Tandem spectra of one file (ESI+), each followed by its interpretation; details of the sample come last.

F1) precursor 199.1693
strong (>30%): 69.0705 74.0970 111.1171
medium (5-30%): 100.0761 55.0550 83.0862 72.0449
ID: C12H23O2+; most likely C12H22O2 as [M+H]+. No structure assigned. RT = 6.0 min.
Annotated peaks: 55.0550: C4H7+; 69.0705: C5H9+; 83.0862: C6H11+; 111.1171: C8H15+

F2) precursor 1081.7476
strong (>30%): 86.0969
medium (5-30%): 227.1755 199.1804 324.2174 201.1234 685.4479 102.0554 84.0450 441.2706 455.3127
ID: C55H101N8O13+; most likely C55H97N7O13 as [M+NH4]+. No structure assigned. Class: Peptidomimetics. RT = 6.1 min.
Annotated peaks: 84.0450: C4H6NO+; 86.0969: C5H12N+; 102.0554: C4H8NO2+; 199.1804: C11H23N2O+; 201.1234: C9H17N2O3+; 227.1755: C12H23N2O2+; 324.2174: C18H30NO4+

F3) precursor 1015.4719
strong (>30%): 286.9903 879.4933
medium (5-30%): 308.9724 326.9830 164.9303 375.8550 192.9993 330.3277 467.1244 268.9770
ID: Not annotated. RT = 8.2 min

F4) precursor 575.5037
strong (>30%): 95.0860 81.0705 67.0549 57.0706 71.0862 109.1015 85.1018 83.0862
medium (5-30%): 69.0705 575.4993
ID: Composition C37H67O4+; not identified further. Class: Glycerolipids. RT = 8.2 min.
Annotated peaks: 57.0706: C4H9+; 67.0549: C5H7+; 69.0705: C5H9+; 71.0862: C5H11+; 81.0705: C6H9+; 83.0862: C6H11+; 85.1018: C6H13+; 95.0860: C7H11+; 109.1015: C8H13+; 575.4993: C37H67O4+ precursor

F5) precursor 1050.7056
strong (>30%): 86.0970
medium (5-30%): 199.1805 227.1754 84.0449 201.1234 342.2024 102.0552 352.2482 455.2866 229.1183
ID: C54H96N7O13+; most likely C54H95N7O13 as [M+H]+. No structure assigned. RT = 6.3 min.
Annotated peaks: 84.0449: C4H6NO+; 86.0970: C5H12N+; 102.0552: C4H8NO2+; 199.1805: C11H23N2O+; 201.1234: C9H17N2O3+; 227.1754: C12H23N2O2+; 229.1183: C10H17N2O4+; 342.2024: C16H28N3O5+; 352.2482: C20H34NO4+
Possible structures for C54H95N7O13 [M+H]+ (probability): CC(C)CCCCCCCCCC1CC(=O)NC(CCC(=O)O)C(=O)NC(CC(C)C)C(=O)NC(CC(C)C)C(=O)NC(CC(C)C)C(=O)NC(CC(=O)O)C(=O)NC(CC(C)C)C(=O)NC(CC(C)C)C(=O)O1 (in silico): 0.19; [Ile4,7]Surfactin, CCCCCCCCCCCCC1CC(=O)NC(CCC(=O)O)C(=O)NC(CC(C)C)C(=O)NC(CC(C)C)C(=O)NC(C(C)CC)C(=O)NC(CC(=O)O)C(=O)NC(CC(C)C)C(=O)NC(C(C)CC)C(=O)O1: 0.03; something else: 0.78

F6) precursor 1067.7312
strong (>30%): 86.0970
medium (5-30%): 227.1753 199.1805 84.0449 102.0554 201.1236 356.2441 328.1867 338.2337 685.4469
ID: [M+NH4]+ of C54H95N7O13: Surfactin D, CC(C)CCCCCCCCCCC1CC(=O)NC(CCC(=O)O)C(=O)NC(CC(C)C)C(=O)NC(CC(C)C)C(=O)NC(C(C)C)C(=O)NC(CC(=O)O)C(=O)NC(CC(C)C)C(=O)NC(CC(C)C)C(=O)O1, or an isomer much like it. RT = 6.2 min.
Annotated peaks: 84.0449: C4H6NO+; 86.0970: C5H12N+; 102.0554: C4H8NO2+; 199.1805: C11H23N2O+; 201.1236: C9H17N2O3+; 227.1753: C12H23N2O2+; 328.1867: C15H26N3O5+

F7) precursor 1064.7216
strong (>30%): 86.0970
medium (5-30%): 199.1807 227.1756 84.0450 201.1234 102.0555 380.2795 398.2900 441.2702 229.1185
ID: Level 3: related to the [M+H]+ ion of Surfactin B, CC(C)CCCCCCCCC1CC(=O)NC(CCC(=O)O)C(=O)NC(CC(C)C)C(=O)NC(CC(C)C)C(=O)NC(C(C)C)C(=O)NC(CC(=O)O)C(=O)NC(CC(C)C)C(=O)NC(CC(C)C)C(=O)O1, with +C3H6 (+42.0470 Da). Formula C55H97N7O13, [M+H]+. Likely change: C3H6 more (longer chain). RT = 6.4 min.
Annotated peaks: 84.0450: C4H6NO+; 86.0970: C5H12N+; 102.0555: C4H8NO2+; 199.1807: C11H23N2O+; 201.1234: C9H17N2O3+; 227.1756: C12H23N2O2+; 229.1185: C10H17N2O4+

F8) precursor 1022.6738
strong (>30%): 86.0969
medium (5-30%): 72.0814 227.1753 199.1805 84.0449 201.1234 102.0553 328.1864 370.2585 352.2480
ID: C52H92N7O13+; most likely C52H91N7O13 as [M+H]+. No structure assigned. RT = 6.3 min.
Annotated peaks: 72.0814: C4H10N+; 84.0449: C4H6NO+; 86.0969: C5H12N+; 102.0553: C4H8NO2+; 199.1805: C11H23N2O+; 201.1234: C9H17N2O3+; 227.1753: C12H23N2O2+; 352.2480: C20H34NO4+
Possible structures for C52H91N7O13 [M+H]+ (probability): CC(C)CCCCCCCCCC1CC(=O)NC(CCC(=O)O)C(=O)NC(CC(C)C)C(=O)NC(CC(C)C)C(=O)NC(C(C)C)C(=O)NC(CC(=O)O)C(=O)NC(CC(C)C)C(=O)NC(C(C)C)C(=O)O1: 0.44; CCC(C)CCCCCCCCC1CC(=O)NC(CCC(=O)O)C(=O)NC(CC(C)C)C(=O)NC(CC(C)C)C(=O)NC(C(C)C)C(=O)NC(CC(=O)O)C(=O)NC(CC(C)C)C(=O)NC(C(C)C)C(=O)O1: 0.12; CCCCCCCCCCCCCC1OC(=O)C(CC(C)C)NC(=O)C(CC(C)C)NC(=O)C(CC(=O)O)NC(=O)C(C(C)C)NC(=O)C(CC(C)C)NC(=O)C(C(C)C)NC(=O)C(CCC(=O)O)NC1=O: 0.04; something else: 0.40

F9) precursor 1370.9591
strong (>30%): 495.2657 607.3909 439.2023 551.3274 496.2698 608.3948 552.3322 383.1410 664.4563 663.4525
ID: Not annotated. RT = 6.5 min

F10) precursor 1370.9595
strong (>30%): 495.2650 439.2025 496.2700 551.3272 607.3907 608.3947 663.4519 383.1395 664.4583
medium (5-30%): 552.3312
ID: Not annotated. RT = 6.4 min

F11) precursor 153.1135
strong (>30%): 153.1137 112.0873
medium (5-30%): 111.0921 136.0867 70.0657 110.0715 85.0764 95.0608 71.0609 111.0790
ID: Composition C7H13N4+; not identified further. RT = 8.1 min.
Annotated peaks: 70.0657: C4H8N+; 71.0609: C3H7N2+; 85.0764: C4H9N2+; 95.0608: C5H7N2+; 110.0715: C5H8N3+; 111.0921: C6H11N2+; 112.0873: C5H10N3+; 136.0867: C7H10N3+; 153.1137: C7H13N4+ precursor

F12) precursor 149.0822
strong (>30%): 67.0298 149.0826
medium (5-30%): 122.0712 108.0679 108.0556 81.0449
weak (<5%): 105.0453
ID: Composition C7H9N4+; not identified further. RT = 8.1 min.
Annotated peaks: 67.0298: C3H3N2+; 81.0449: C4H5N2+; 105.0453: C6H5N2+; 108.0556: C5H6N3+; 108.0679: C6H8N2+•; 122.0712: C6H8N3+; 149.0826: C7H9N4+ precursor

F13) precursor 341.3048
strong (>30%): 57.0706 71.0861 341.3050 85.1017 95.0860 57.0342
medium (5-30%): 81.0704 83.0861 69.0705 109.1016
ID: Composition C21H41O3+; not identified further. Class: Glycerolipids. May be an in-source fragment. RT = 6.3 min.
Annotated peaks: 57.0342: C3H5O+; 57.0706: C4H9+; 69.0705: C5H9+; 71.0861: C5H11+; 81.0704: C6H9+; 83.0861: C6H11+; 85.1017: C6H13+; 95.0860: C7H11+; 109.1016: C8H13+; 341.3050: C21H41O3+ precursor

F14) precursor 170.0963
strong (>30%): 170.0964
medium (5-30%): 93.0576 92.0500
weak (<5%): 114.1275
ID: Composition C12H12N+; not identified further. Class: Benzene and substituted derivatives. RT = 6.5 min.
Annotated peaks: 92.0500: C6H6N+; 93.0576: C6H7N+•; 170.0964: C12H12N+ precursor

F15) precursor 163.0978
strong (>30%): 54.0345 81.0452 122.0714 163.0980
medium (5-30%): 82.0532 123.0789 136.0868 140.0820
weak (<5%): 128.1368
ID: Composition C8H11N4+; not identified further. RT = 7.1 min.
Annotated peaks: 54.0345: C3H4N+; 81.0452: C4H5N2+; 122.0714: C6H8N3+; 136.0868: C7H10N3+; 163.0980: C8H11N4+ precursor

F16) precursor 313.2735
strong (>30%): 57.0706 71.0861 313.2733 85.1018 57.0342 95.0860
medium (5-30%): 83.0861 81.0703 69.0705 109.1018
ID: Composition C19H37O3+; not identified further. Class: Glycerolipids. RT = 6.1 min.
Annotated peaks: 57.0342: C3H5O+; 57.0706: C4H9+; 69.0705: C5H9+; 71.0861: C5H11+; 81.0703: C6H9+; 83.0861: C6H11+; 85.1018: C6H13+; 95.0860: C7H11+; 109.1018: C8H13+; 313.2733: C19H37O3+ precursor

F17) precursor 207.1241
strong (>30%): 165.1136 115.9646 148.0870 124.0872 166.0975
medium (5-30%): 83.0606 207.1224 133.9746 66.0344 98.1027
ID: Composition C10H15N4O+; not identified further. RT = 6.3 min.
Annotated peaks: 66.0344: C4H4N+; 83.0606: C4H7N2+; 124.0872: C6H10N3+; 148.0870: C8H10N3+; 165.1136: C8H13N4+; 166.0975: C8H12N3O+; 207.1224: C10H15N4O+ precursor

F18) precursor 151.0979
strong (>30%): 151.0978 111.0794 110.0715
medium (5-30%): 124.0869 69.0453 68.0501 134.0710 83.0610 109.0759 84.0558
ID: Composition C7H11N4+; not identified further. RT = 8.0 min.
Annotated peaks: 68.0501: C4H6N+; 69.0453: C3H5N2+; 83.0610: C4H7N2+; 84.0558: C3H6N3+; 109.0759: C6H9N2+; 110.0715: C5H8N3+; 124.0869: C6H10N3+; 134.0710: C7H8N3+; 151.0978: C7H11N4+ precursor

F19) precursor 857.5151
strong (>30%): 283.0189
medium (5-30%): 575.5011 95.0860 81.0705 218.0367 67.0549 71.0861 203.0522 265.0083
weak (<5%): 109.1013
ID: C43H79NaO13P+; most likely C43H79O13P as [M+Na]+. No structure assigned. Class: Glycerophospholipids. RT = 8.2 min.
Annotated peaks: 67.0549: C5H7+; 71.0861: C5H11+; 81.0705: C6H9+; 95.0860: C7H11+; 109.1013: C8H13+; 203.0522: C6H12NaO6+; 265.0083: C6H11NaO8P+; 283.0189: C6H13NaO9P+; 575.5011: C35H68NaO4+

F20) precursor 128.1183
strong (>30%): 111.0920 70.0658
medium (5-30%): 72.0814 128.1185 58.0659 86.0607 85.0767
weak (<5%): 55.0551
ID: Composition C6H14N3+; not identified further. RT = 8.0 min.
Annotated peaks: 55.0551: C4H7+; 58.0659: C3H8N+; 70.0658: C4H8N+; 72.0814: C4H10N+; 85.0767: C4H9N2+; 111.0920: C6H11N2+; 128.1185: C6H14N3+ precursor
Possible structures for C6H13N3 [M+H]+ (probability): (2-methyl-1,4,5,6-tetrahydropyrimidin-6-yl)methanamine, CC1=NCCC(CN)N1: 0.12; 3-(3-aminopropylamino)propanenitrile, N#CCCNCCCN: 0.06; something else: 0.82

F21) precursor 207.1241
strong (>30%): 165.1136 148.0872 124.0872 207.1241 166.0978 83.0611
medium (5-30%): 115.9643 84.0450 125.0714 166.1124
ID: Composition C10H15N4O+; not identified further. RT = 8.1 min.
Annotated peaks: 83.0611: C4H7N2+; 84.0450: C4H6NO+; 124.0872: C6H10N3+; 125.0714: C6H9N2O+; 148.0872: C8H10N3+; 165.1136: C8H13N4+; 166.0978: C8H12N3O+; 207.1241: C10H15N4O+ precursor

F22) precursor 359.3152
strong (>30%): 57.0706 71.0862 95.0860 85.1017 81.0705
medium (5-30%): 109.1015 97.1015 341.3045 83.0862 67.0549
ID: [M+H]+ of MG 18:0, C21H42O4; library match, given at the level the spectrum supports. Belongs to monoacylglycerol. RT = 6.3 min.
Annotated peaks: 57.0706: C4H9+; 67.0549: C5H7+; 71.0862: C5H11+; 81.0705: C6H9+; 83.0862: C6H11+; 85.1017: C6H13+; 95.0860: C7H11+; 97.1015: C7H13+; 109.1015: C8H13+; 341.3045: C21H41O3+

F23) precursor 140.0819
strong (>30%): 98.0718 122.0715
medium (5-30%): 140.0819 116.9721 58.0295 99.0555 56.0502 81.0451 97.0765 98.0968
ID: C6H10N3O+; most likely C6H9N3O as [M+H]+. No structure assigned. Class: Organonitrogen compounds. RT = 8.1 min.
Annotated peaks: 56.0502: C3H6N+; 58.0295: C2H4NO+; 81.0451: C4H5N2+; 97.0765: C5H9N2+; 98.0718: C4H8N3+; 99.0555: C4H7N2O+; 122.0715: C6H8N3+; 140.0819: C6H10N3O+ precursor
Possible structures for C6H9N3O [M+H]+ (probability): N-(1-methylpyrazol-4-yl)acetamide, CC(=O)Nc1cnn(C)c1: 0.07; N-(2-methyl-1H-imidazol-5-yl)acetamide, CC(=O)Nc1cnc(C)[nH]1: 0.06; something else: 0.87

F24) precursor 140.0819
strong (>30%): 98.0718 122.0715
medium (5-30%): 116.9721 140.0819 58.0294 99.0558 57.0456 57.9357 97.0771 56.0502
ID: C6H10N3O+; most likely C6H9N3O as [M+H]+. No structure assigned. Class: Organonitrogen compounds. RT = 7.7 min.
Annotated peaks: 56.0502: C3H6N+; 57.0456: C2H5N2+; 58.0294: C2H4NO+; 97.0771: C5H9N2+; 98.0718: C4H8N3+; 99.0558: C4H7N2O+; 122.0715: C6H8N3+; 140.0819: C6H10N3O+ precursor
Possible structures for C6H9N3O [M+H]+ (probability): N-(1-methylpyrazol-4-yl)acetamide, CC(=O)Nc1cnn(C)c1: 0.07; N-(2-methyl-1H-imidazol-5-yl)acetamide, CC(=O)Nc1cnc(C)[nH]1: 0.06; something else: 0.87

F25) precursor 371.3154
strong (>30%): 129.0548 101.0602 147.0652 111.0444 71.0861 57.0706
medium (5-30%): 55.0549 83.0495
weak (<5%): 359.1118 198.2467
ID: [M+H]+ of Di(2-ethylhexyl) adipate (C22H42O4); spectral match. CCCCC(CC)COC(=O)CCCCC(=O)OCC(CC)CCCC. Compound class: Lipids and lipid-like molecules / Fatty Acyls. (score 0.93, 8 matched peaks). RT = 6.5 min.
Annotated peaks: 55.0549: C4H7+; 57.0706: C4H9+; 71.0861: C5H11+; 83.0495: C5H7O+; 101.0602: C5H9O2+; 111.0444: C6H7O2+; 129.0548: C6H9O3+; 147.0652: C6H11O4+

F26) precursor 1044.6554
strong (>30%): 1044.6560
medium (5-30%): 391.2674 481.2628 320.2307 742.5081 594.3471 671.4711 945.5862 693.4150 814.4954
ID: C52H91N7NaO13+; most likely C52H91N7O13 as [M+Na]+. No structure assigned. Class: Peptidomimetics. RT = 6.3 min.
Annotated peaks: 945.5862: C47H82N6NaO12+; 1044.6560: C52H91N7NaO13+ precursor
Possible structures for C52H91N7O13 [M+Na]+ (probability): CC(C)CCCCCCCCCC1CC(=O)NC(CCC(=O)O)C(=O)NC(CC(C)C)C(=O)NC(CC(C)C)C(=O)NC(C(C)C)C(=O)NC(CC(=O)O)C(=O)NC(CC(C)C)C(=O)NC(C(C)C)C(=O)O1: 0.30; CCC(C)CCCCCCCCC1CC(=O)NC(CCC(=O)O)C(=O)NC(CC(C)C)C(=O)NC(CC(C)C)C(=O)NC(C(C)C)C(=O)NC(CC(=O)O)C(=O)NC(CC(C)C)C(=O)NC(C(C)C)C(=O)O1: 0.11; something else: 0.59

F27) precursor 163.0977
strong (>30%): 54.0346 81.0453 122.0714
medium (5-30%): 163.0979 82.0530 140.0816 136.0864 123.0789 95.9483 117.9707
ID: Composition C8H11N4+; not identified further. RT = 6.6 min.
Annotated peaks: 54.0346: C3H4N+; 81.0453: C4H5N2+; 122.0714: C6H8N3+; 136.0864: C7H10N3+; 163.0979: C8H11N4+ precursor

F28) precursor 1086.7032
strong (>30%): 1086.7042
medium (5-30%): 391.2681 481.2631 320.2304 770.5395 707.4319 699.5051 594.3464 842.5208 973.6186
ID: Level 3: related to the [M+Na]+ ion of Surfactin B, CC(C)CCCCCCCCC1CC(=O)NC(CCC(=O)O)C(=O)NC(CC(C)C)C(=O)NC(CC(C)C)C(=O)NC(C(C)C)C(=O)NC(CC(=O)O)C(=O)NC(CC(C)C)C(=O)NC(CC(C)C)C(=O)O1, with +C3H6 (+42.0470 Da). Likely C55H97N7O13, observed as [M+Na]+. Likely change: C3H6 more (longer chain). RT = 6.4 min.
Annotated peaks: 973.6186: C49H86N6NaO12+; 1086.7042: C55H97N7NaO13+ precursor

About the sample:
The study covers: Botrytis cinerea, Bacillus subtilis
Mass spectrometer: Q Exactive HF
Method: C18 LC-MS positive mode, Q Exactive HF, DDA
Project: Botrytis-Bacillus - Interaction
